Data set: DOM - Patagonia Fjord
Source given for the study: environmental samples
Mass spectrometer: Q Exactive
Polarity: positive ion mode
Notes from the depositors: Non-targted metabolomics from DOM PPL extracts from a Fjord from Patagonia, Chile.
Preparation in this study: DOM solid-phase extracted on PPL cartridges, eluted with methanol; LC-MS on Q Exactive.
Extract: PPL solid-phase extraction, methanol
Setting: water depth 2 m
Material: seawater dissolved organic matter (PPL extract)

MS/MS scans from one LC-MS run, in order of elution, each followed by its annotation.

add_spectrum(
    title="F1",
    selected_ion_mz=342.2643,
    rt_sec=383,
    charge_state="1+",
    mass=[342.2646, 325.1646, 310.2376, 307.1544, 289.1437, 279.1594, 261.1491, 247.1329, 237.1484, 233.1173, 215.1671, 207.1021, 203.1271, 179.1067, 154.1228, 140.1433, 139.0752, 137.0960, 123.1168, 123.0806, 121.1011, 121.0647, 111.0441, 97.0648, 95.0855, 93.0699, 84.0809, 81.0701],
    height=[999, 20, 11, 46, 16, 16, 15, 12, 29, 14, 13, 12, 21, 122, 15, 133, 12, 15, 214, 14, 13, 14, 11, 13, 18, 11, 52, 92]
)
The ion is C19H36NO4+.
Annotated peaks: 342.2646 C19H36NO4+ precursor; 310.2376 C18H32NO3+; 203.1271 C10H19O4+; 179.1067 C11H15O2+; 154.1228 C9H16NO+; 140.1433 C9H18N+; 139.0752 C8H11O2+; 137.0960 C9H13O+; 123.1168 C9H15+; 121.0647 C8H9O+; 111.0441 C6H7O2+; 97.0648 C6H9O+; 95.0855 C7H11+; 93.0699 C7H9+; 84.0809 C5H10N+; 81.0701 C6H9+

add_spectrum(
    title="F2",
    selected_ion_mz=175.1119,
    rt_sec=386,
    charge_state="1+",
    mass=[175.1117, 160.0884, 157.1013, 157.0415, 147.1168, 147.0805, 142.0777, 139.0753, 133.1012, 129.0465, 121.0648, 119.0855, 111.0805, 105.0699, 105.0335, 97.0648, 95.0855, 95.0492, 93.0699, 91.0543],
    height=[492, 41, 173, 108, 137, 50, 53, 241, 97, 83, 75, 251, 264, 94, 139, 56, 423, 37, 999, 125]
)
The ion is C12H15O+.
Annotated peaks: 175.1117 C12H15O+ precursor; 157.1013 C12H13+; 147.1168 C11H15+; 147.0805 C10H11O+; 133.1012 C10H13+; 121.0648 C8H9O+; 119.0855 C9H11+; 111.0805 C7H11O+; 105.0699 C8H9+; 105.0335 C7H5O+; 97.0648 C6H9O+; 95.0855 C7H11+; 93.0699 C7H9+; 91.0543 C7H7+

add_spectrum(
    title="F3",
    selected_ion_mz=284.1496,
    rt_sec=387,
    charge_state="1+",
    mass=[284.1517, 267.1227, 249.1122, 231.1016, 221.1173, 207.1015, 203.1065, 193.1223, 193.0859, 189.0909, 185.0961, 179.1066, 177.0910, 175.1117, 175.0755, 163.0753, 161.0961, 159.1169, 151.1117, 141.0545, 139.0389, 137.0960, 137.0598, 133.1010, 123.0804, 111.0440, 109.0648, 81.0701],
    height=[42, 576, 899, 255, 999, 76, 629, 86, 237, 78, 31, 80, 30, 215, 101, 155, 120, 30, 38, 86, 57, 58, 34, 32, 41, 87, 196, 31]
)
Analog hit: Ambrosic acid | C=C(C(=O)O)C1CC2(C)C(=O)CCC23OC1CC3C | [M+NH4]+ | delta +1.9793 | +O -CH2. 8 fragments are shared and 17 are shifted. Ion C14H22NO5+, neutral C14H18O5. The link is tentative.
Annotated peaks: 284.1517 C14H22NO5+ precursor; 267.1227 C14H19O5+; 249.1122 C14H17O4+; 231.1016 C14H15O3+; 221.1173 C13H17O3+; 203.1065 C13H15O2+; 193.1223 C12H17O2+; 189.0909 C12H13O2+; 185.0961 C13H13O+; 179.1066 C11H15O2+; 177.0910 C11H13O2+; 175.1117 C12H15O+; 175.0755 C11H11O2+; 163.0753 C10H11O2+; 161.0961 C11H13O+; 159.1169 C12H15+; 133.1010 C10H13+; 111.0440 C6H7O2+; 109.0648 C7H9O+; 81.0701 C6H9+

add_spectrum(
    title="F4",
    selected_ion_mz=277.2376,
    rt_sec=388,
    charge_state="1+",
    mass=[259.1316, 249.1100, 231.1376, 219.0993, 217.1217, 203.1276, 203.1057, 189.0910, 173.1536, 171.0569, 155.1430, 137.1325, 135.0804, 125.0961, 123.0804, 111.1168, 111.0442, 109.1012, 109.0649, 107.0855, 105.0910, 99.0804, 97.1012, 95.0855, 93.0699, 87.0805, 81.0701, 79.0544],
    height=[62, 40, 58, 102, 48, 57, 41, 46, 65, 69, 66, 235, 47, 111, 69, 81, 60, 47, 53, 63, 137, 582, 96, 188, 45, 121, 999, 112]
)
C15H33O4+; most likely C15H32O4 as [M+H]+. No structure assigned.
Annotated peaks: 173.1536 C10H21O2+; 137.1325 C10H17+; 125.0961 C8H13O+; 111.1168 C8H15+; 109.1012 C8H13+; 109.0649 C7H9O+; 107.0855 C8H11+; 105.0910 C5H13O2+; 99.0804 C6H11O+; 97.1012 C7H13+; 95.0855 C7H11+; 93.0699 C7H9+; 87.0805 C5H11O+; 81.0701 C6H9+; 79.0544 C6H7+

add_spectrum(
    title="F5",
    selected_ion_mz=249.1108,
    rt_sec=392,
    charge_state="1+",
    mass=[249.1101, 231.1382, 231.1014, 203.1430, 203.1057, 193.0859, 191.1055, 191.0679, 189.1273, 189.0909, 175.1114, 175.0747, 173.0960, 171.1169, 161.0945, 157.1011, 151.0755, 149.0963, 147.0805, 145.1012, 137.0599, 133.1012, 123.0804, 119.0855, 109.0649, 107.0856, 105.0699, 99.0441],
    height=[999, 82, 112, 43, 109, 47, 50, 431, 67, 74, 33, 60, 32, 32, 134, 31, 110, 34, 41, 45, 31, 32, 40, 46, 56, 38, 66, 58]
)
C12H18NaO4+; most likely C12H18O4 as [M+Na]+. No structure assigned.
Annotated peaks: 249.1101 C12H18NaO4+ precursor; 193.0859 C11H13O3+; 191.0679 C9H12NaO3+; 189.0909 C12H13O2+; 175.1114 C12H15O+; 175.0747 C11H11O2+; 173.0960 C12H13O+; 161.0945 C9H14NaO+; 157.1011 C12H13+; 151.0755 C9H11O2+; 149.0963 C10H13O+; 147.0805 C10H11O+; 145.1012 C11H13+; 137.0599 C8H9O2+; 133.1012 C10H13+; 119.0855 C9H11+; 109.0649 C7H9O+; 107.0856 C8H11+; 105.0699 C8H9+; 99.0441 C5H7O2+
